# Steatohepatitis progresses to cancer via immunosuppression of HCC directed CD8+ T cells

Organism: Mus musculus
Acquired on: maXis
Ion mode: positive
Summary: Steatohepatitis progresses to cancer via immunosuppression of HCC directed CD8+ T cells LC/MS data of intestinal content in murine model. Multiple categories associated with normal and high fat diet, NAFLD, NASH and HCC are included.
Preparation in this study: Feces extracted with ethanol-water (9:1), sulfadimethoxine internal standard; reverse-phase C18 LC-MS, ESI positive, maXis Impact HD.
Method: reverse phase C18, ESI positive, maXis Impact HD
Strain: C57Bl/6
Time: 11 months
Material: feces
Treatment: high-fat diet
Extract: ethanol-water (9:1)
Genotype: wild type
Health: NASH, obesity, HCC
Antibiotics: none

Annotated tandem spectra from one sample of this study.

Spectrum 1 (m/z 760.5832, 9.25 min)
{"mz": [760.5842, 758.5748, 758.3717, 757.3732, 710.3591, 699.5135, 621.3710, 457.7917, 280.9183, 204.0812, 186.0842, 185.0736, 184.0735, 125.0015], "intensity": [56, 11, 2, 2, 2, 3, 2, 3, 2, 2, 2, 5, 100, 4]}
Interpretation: Fragments are those of a phosphatidylcholine. Mass fits PC 34:1, C42H82NO8P, as [M+H]+. Sum composition; the individual chains are not resolved.
Peak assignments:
184.0735 C5H15NO4P+
760.5842 C42H83NO8P+ precursor

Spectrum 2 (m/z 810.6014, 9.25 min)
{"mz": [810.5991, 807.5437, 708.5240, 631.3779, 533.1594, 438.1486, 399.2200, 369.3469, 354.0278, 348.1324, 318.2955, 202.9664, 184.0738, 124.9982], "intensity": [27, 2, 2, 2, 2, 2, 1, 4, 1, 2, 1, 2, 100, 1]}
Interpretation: Fragments are those of a phosphatidylcholine. Mass fits PC 38:4, C46H84NO8P, as [M+H]+.
Peak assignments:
184.0738 C5H15NO4P+
810.5991 C46H85NO8P+ precursor

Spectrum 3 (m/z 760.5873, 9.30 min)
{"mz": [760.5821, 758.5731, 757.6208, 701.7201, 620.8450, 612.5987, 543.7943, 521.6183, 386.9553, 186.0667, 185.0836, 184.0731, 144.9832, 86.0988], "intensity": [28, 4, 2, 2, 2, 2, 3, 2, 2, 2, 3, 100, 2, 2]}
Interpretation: Fragments are those of a phosphatidylcholine. Mass fits PC 34:1, C42H82NO8P, as [M+H]+.
Peak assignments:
184.0731 C5H15NO4P+
760.5821 C42H83NO8P+ precursor

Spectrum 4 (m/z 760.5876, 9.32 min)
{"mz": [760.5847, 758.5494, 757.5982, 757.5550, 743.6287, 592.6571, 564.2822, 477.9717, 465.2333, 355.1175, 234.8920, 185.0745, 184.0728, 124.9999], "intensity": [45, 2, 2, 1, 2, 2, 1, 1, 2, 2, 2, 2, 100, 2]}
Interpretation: Fragments are those of a phosphatidylcholine. Mass fits PC 34:1, C42H82NO8P, as [M+H]+. Sum composition; the individual chains are not resolved.
Peak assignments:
184.0728 C5H15NO4P+
760.5847 C42H83NO8P+ precursor

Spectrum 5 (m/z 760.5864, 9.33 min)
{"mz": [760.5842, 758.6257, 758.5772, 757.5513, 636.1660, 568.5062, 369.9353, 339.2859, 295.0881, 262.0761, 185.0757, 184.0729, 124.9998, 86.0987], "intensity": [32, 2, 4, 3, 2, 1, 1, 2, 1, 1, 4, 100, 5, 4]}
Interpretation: Fragments are those of a phosphatidylcholine. Mass fits PC 34:1, C42H82NO8P, as [M+H]+.
Peak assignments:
124.9998 C2H6O4P+
184.0729 C5H15NO4P+
760.5842 C42H83NO8P+ precursor

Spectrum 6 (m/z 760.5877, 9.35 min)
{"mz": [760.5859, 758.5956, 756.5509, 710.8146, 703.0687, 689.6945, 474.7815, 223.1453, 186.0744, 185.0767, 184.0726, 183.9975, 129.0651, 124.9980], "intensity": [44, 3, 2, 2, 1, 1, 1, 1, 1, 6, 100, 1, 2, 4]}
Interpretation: [M+H]+ of PC 34:1, C42H82NO8P (rule-based lipid annotation).
Peak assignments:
184.0726 C5H15NO4P+
760.5859 C42H83NO8P+ precursor

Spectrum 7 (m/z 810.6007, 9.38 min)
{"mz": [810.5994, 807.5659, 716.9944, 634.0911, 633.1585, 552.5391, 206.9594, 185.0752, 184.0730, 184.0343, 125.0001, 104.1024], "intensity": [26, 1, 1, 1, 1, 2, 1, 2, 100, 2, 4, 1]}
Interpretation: Fragments are those of a phosphatidylcholine. Mass fits PC 38:4, C46H84NO8P, as [M+H]+.
Peak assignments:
184.0730 C5H15NO4P+
810.5994 C46H85NO8P+ precursor

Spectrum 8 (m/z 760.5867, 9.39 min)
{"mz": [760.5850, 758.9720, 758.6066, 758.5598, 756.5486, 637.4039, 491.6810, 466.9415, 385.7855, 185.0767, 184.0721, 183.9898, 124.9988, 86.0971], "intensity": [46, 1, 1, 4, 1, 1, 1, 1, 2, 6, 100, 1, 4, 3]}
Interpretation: PC 34:1, C42H82NO8P, [M+H]+; phosphatidylcholine by its class-specific fragments.
Peak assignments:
184.0721 C5H15NO4P+
760.5850 C42H83NO8P+ precursor

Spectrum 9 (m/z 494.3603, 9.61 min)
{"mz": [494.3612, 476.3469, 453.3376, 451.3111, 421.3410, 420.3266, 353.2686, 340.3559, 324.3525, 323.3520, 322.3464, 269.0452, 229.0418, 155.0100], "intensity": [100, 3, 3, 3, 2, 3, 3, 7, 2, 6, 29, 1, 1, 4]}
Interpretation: [M+H]+ of LPE O-20:1, C25H52NO6P. (p = 0.90).
Peak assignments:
155.0100 C3H8O5P+
322.3464 C22H44N+
340.3559 C22H46NO+
476.3469 C25H51NO5P+
494.3612 C25H53NO6P+ precursor

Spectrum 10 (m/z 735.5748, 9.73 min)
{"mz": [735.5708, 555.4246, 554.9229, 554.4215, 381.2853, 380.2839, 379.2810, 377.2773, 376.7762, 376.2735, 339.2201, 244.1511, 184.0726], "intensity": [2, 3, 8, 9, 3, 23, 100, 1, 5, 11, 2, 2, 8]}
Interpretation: The ion is C42H80NaO8+. Likely class: Glycerolipids. (p = 0.95).
Peak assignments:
379.2810 C21H40NaO4+
735.5708 C42H80NaO8+ precursor

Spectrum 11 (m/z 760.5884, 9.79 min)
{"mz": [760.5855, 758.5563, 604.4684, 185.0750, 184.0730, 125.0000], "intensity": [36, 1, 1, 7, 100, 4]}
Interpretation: phosphatidylcholine; PC 34:1; C42H82NO8P; [M+H]+. Sum composition; the individual chains are not resolved.
Peak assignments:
184.0730 C5H15NO4P+
760.5855 C42H83NO8P+ precursor

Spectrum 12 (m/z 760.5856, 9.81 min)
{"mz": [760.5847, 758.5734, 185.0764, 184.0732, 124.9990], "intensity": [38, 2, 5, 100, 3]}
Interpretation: C42H83NO8P+; most likely C42H82NO8P as [M+H]+. No structure assigned. Likely class: Glycerophospholipids. (p = 0.96).
Peak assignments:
184.0732 C5H15NO4P+
760.5847 C42H83NO8P+ precursor
